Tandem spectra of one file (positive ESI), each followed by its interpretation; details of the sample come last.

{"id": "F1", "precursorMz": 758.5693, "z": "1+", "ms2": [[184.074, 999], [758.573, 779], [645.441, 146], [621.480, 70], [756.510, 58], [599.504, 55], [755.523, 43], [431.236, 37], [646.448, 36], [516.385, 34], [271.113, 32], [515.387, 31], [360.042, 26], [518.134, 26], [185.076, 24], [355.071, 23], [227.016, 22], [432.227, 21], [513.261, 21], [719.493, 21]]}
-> phosphatidylcholine; PC 34:2; C42H80NO8P; [M+H]+. Sum composition; the individual chains are not resolved. RT = 11.0 min.
Assigned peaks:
  599.504 C39H67O4+
  758.573 C42H81NO8P+ precursor

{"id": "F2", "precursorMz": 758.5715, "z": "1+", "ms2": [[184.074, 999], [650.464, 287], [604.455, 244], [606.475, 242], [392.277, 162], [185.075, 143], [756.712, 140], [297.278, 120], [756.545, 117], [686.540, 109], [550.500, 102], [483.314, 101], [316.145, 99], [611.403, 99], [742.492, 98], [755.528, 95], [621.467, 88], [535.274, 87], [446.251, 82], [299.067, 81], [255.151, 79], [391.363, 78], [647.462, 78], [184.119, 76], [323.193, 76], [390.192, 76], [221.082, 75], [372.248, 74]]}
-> phosphatidylcholine; PC 34:2; C42H80NO8P; [M+H]+. RT = 11.6 min.
Assigned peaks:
  184.074 C5H15NO4P+
  297.278 C19H37O2+
  299.067 C13H16O6P+
  606.475 C37H67O4P+•
  647.462 C35H68O8P+

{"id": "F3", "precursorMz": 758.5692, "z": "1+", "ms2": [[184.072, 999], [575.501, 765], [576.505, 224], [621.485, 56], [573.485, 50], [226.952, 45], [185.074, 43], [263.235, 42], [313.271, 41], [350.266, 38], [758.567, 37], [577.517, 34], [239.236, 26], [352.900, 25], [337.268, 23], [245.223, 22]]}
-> Fragments are those of a phosphatidylcholine. Mass fits PC 34:2, C42H80NO8P, as [M+H]+. Only the total of carbons and double bonds is known. RT = 12.1 min.
Assigned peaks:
  184.072 C5H15NO4P+
  573.485 C37H65O4+
  575.501 C37H67O4+
  758.567 C42H81NO8P+ precursor

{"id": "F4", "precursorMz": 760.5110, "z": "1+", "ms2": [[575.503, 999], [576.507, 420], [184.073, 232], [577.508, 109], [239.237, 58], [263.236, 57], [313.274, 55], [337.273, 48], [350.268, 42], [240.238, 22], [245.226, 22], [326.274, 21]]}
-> Lipid: PS 34:2 (C40H74NO10P, [M+H]+). RT = 9.3 min.
Assigned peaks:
  239.237 C16H31O+
  263.236 C18H31O+
  313.274 C19H37O3+
  337.273 C21H37O3+
  350.268 C21H36NO3+
  575.503 C37H67O4+

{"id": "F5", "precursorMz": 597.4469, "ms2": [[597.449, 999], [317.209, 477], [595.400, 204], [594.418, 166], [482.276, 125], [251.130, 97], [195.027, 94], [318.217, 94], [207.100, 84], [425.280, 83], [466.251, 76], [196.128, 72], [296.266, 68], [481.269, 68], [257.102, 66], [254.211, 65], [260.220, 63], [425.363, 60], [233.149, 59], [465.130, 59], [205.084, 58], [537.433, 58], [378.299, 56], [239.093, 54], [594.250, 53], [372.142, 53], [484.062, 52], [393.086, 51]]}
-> No annotation. RT = 9.6 min

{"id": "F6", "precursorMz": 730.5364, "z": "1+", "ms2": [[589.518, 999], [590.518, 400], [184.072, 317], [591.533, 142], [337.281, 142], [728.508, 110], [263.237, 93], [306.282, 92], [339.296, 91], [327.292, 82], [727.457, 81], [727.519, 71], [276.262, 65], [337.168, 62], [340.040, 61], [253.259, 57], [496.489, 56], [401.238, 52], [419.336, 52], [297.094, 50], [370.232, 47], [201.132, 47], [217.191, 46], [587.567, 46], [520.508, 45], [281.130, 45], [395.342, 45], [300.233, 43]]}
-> The ion is C40H77NO8P+. Class: Glycerophospholipids. RT = 9.9 min.
Assigned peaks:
  184.072 C9H12O4+•
  263.237 C18H31O+
  281.130 C15H22O3P+
  300.233 C20H30NO+
  496.489 C35H62N+
  520.508 C34H66NO2+
  589.518 C38H69O4+
  591.533 C38H71O4+

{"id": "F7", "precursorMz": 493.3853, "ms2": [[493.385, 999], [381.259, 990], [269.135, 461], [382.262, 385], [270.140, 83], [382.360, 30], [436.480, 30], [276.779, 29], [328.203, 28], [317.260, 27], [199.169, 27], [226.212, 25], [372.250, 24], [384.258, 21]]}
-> Unassigned. RT = 10.5 min

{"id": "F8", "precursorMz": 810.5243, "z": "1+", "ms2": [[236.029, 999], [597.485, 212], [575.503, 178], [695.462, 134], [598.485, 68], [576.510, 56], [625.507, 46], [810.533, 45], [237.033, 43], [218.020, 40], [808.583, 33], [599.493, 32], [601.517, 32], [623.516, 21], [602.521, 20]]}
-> C42H78NNaO10P+; most likely C42H78NO10P as [M+Na]+. No structure assigned. RT = 10.7 min.
Possible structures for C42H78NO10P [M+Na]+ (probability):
  46% CCCCCC=CCC=CCCCCCCCC(=O)OC(COC(=O)CCCCCCCCCCCCCCC)COP(=O)(O)OCCNC(C)C(=O)O
  54% not listed
Assigned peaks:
  236.029 C5H12NNaO6P+
  810.533 C42H78NNaO10P+ precursor

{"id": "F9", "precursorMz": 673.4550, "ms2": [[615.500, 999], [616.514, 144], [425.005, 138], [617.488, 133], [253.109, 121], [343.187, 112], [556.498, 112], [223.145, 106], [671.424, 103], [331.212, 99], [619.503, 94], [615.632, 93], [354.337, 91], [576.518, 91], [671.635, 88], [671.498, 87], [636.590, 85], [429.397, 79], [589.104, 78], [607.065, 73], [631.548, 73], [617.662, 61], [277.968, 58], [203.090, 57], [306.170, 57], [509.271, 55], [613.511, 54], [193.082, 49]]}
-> No confident match or formula. RT = 11.5 min

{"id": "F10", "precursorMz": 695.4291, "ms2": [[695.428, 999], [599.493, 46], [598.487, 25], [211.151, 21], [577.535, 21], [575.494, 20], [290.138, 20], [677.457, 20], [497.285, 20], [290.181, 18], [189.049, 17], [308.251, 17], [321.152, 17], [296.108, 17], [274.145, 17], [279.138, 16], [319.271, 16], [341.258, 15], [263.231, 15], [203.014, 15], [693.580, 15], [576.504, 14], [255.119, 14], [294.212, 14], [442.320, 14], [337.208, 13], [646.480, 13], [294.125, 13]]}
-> No confident match or formula. RT = 9.9 min

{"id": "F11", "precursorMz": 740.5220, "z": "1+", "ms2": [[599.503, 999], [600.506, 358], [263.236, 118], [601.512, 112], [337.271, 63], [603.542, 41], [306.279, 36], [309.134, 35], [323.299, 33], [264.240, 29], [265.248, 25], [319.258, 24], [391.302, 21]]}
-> PE 36:4, C41H74NO8P, [M+H]+; phosphatidylethanolamine by its class-specific fragments. RT = 10.6 min.
Assigned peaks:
  263.236 C18H31O+
  599.503 C39H67O4+

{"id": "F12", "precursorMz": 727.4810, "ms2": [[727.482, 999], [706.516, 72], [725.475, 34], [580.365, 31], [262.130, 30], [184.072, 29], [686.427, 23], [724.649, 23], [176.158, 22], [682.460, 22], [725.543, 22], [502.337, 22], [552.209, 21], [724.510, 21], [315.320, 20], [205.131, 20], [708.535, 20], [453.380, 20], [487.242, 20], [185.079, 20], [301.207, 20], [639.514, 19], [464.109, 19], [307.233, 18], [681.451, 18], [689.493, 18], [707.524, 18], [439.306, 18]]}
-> No confident match or formula. RT = 11.1 min

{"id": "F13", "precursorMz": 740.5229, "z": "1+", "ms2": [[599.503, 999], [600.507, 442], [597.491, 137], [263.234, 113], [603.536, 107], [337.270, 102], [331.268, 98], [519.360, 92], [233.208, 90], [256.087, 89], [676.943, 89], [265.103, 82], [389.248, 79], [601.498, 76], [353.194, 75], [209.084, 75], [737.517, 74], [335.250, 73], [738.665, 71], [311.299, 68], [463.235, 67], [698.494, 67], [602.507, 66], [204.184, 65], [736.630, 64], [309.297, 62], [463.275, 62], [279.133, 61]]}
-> phosphatidylethanolamine; PE 36:4; C41H74NO8P; [M+H]+. RT = 11.2 min.
Assigned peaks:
  389.248 C27H33O2+
  519.360 C31H52O4P+
  599.503 C39H67O4+
  603.536 C39H71O4+

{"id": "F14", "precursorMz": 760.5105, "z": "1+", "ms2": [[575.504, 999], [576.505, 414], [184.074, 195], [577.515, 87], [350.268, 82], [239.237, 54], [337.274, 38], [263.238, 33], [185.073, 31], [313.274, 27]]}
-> phosphatidylserine; PS 34:2; C40H74NO10P; [M+H]+. RT = 9.3 min.
Assigned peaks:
  239.237 C16H31O+
  350.268 C21H36NO3+
  575.504 C37H67O4+

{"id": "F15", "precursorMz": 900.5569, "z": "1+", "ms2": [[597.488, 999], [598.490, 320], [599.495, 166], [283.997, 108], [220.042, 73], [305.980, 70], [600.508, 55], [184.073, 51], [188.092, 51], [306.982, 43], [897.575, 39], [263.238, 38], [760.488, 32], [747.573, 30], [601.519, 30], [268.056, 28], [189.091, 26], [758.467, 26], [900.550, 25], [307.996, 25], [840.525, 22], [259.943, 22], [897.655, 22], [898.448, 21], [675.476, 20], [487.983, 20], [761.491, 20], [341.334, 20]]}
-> The ion is C47H83NO13P+. Class: Glycerophospholipids. RT = 9.3 min.
Assigned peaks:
  184.073 C5H15NO4P+
  188.092 C8H14NO4+
  597.488 C39H65O4+
  900.550 C47H83NO13P+ precursor

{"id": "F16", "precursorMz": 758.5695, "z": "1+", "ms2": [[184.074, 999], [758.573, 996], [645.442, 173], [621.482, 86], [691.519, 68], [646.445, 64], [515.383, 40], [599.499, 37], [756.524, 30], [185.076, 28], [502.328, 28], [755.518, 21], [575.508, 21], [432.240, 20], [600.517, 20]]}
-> PC 34:2, C42H80NO8P, [M+H]+; phosphatidylcholine by its class-specific fragments. RT = 11.0 min.
Assigned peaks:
  184.074 C5H15NO4P+
  515.383 C29H56O5P+
  621.482 C34H70O7P+

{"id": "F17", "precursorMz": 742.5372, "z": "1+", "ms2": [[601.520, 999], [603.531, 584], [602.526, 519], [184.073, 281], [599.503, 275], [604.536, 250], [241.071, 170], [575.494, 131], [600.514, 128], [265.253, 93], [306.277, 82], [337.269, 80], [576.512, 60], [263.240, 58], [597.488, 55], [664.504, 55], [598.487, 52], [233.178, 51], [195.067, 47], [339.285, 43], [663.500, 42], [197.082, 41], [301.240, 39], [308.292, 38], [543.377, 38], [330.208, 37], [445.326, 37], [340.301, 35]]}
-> The ion is C41H77NO8P+. RT = 9.5 min.
Assigned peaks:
  184.073 C5H15NO4P+
  265.253 C18H33O+
  599.503 C39H67O4+
  600.514 C35H71NO4P+
  601.520 C39H69O4+
  602.526 C35H73NO4P+
  664.504 C39H71NO5P+ loss of C2H6O3

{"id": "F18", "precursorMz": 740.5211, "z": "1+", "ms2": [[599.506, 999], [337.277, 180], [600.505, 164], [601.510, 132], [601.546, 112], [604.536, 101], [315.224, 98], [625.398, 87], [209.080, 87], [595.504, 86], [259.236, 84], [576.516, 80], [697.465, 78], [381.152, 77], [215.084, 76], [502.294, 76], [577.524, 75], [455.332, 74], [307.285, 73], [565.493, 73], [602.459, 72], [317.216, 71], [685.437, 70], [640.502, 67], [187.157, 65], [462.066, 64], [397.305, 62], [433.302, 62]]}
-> Level 3: PE 36:4 | C41H74NO8P | [M+H]+. RT = 11.2 min.
Assigned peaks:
  209.080 C11H13O4+
  215.084 C10H16O3P+
  337.277 C24H35N+•
  502.294 C25H45NO7P+
  565.493 C32H70O5P+
  576.516 C40H66NO+
  602.459 C40H60NO3+

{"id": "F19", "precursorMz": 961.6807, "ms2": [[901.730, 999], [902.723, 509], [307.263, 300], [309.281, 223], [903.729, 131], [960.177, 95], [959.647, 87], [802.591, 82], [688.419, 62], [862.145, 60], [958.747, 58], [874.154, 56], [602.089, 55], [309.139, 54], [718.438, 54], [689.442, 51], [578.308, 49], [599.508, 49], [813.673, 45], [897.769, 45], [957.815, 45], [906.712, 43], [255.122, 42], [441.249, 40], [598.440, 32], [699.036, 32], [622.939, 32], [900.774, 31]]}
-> No annotation. RT = 11.6 min

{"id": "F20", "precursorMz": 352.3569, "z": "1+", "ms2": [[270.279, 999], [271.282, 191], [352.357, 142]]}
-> C23H46NO+; most likely C23H45NO as [M+H]+. No structure assigned. RT = 9.3 min.
Possible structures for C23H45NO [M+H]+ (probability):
  25% N-cyclohexylheptadecanamide, CCCCCCCCCCCCCCCCC(=O)NC1CCCCC1
  4% CCCCCCCCCCCCCCCC(=O)N(C)C1CCCCC1 (in silico)
  71% not listed
Assigned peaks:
  270.279 C17H36NO+ loss of C6H10
  352.357 C23H46NO+ precursor

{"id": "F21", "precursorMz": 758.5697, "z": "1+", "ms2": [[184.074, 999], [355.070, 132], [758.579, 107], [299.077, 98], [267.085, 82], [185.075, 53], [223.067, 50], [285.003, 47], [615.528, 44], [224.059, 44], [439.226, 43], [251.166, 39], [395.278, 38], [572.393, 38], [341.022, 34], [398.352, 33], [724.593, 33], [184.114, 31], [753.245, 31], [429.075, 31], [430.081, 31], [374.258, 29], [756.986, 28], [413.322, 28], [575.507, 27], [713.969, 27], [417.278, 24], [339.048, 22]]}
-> Level 3: PC 34:2 | C42H80NO8P | [M+H]+. RT = 10.8 min.
Assigned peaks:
  184.074 C5H15NO4P+

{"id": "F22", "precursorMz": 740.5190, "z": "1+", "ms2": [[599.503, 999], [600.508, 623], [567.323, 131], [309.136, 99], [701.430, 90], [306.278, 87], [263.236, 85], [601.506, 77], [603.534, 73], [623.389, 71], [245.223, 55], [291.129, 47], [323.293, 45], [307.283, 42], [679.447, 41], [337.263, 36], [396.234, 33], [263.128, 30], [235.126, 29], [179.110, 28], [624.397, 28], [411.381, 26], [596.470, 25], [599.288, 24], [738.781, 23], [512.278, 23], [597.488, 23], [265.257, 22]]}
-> PE 36:4, C41H74NO8P, [M+H]+; phosphatidylethanolamine by its class-specific fragments. RT = 10.7 min.
Assigned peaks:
  263.236 C18H31O+
  306.278 C20H36NO+
  323.293 C21H39O2+
  599.503 C39H67O4+
  600.508 C39H68O4+•
  603.534 C39H71O4+

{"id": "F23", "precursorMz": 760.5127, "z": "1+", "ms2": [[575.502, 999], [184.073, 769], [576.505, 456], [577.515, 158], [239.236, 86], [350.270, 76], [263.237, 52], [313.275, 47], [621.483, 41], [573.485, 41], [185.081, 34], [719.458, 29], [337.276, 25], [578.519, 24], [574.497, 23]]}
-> PS 34:2, C40H74NO10P, [M+H]+; phosphatidylserine by its class-specific fragments. RT = 12.2 min.
Assigned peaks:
  239.236 C16H31O+
  263.237 C18H31O+
  350.270 C21H36NO3+
  573.485 C37H65O4+
  575.502 C37H67O4+
  621.483 C34H70O7P+

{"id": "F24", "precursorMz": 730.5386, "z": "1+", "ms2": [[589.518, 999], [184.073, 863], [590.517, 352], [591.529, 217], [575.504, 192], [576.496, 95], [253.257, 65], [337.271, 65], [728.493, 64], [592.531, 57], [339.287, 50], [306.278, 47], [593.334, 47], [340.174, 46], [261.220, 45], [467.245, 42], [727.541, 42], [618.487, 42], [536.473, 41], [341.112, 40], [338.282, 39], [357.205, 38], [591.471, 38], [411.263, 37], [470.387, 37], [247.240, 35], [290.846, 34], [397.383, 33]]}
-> The ion is C40H77NO8P+. RT = 9.5 min.
Assigned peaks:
  184.073 C5H15NO4P+
  261.220 C18H29O+
  306.278 C20H36NO+
  575.504 C37H67O4+
  589.518 C38H69O4+
  618.487 C34H69NO6P+

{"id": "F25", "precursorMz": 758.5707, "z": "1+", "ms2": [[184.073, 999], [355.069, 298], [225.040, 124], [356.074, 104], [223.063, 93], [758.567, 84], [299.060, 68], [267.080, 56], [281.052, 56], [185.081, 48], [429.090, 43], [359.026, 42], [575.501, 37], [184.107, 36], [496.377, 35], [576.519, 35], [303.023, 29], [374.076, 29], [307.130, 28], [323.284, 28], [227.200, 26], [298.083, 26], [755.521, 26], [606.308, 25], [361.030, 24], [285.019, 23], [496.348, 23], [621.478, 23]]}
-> [M+H]+ of PC 34:2, C42H80NO8P (rule-based lipid annotation). RT = 10.8 min.
Assigned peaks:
  184.073 C5H15NO4P+
  185.081 C9H13O4+
  758.567 C42H81NO8P+ precursor

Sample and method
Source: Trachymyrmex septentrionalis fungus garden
MS platform: maXis
Extract: dichloromethane/methanol
Method: C18 reversed phase, ESI, maXis Q-TOF
Material: fungus garden
Title: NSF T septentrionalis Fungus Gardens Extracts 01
